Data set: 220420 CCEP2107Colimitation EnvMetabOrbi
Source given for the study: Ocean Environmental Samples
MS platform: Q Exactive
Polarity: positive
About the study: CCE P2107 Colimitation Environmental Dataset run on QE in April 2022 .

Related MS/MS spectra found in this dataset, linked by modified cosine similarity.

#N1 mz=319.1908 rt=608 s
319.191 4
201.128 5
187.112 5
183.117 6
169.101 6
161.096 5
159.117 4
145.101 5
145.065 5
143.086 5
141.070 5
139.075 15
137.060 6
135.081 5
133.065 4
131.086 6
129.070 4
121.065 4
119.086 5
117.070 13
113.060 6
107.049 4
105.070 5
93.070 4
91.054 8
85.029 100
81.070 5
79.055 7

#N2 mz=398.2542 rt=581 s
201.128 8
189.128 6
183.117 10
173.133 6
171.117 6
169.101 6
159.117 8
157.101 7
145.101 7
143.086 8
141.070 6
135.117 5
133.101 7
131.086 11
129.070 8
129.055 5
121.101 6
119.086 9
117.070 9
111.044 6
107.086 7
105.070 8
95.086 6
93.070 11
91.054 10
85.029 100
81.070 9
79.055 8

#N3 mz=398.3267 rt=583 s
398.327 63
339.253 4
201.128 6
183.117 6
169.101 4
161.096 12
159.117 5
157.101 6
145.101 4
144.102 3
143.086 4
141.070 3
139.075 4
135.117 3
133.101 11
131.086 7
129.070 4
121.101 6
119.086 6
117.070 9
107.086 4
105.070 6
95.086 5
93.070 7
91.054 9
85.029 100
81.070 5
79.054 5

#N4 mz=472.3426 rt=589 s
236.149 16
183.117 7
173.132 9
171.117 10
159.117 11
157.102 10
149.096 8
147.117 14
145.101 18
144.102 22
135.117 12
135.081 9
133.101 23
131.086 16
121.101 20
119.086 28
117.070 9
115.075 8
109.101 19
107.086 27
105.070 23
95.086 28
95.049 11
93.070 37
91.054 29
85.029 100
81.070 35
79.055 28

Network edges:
N2 vs N1: delta m/z 79.063, +C2H9NO2
N3 vs N1: delta m/z 79.136, +C4H17N
N4 vs N3: delta m/z 74.016, +C6H2

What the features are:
N2: Level 3: CAR 14:3;O2 | C21H35NO6 | [M+H]+.
N1: Ion formula C19H27O4+; adduct and structure open.
N3: [M+H]+ of CAR 16:1, C23H43NO4 (rule-based lipid annotation). The chain is known only by its carbons and double bonds.
N4: Ion formula C29H46NO4+; adduct and structure open. Likely class: Fatty Acyls.
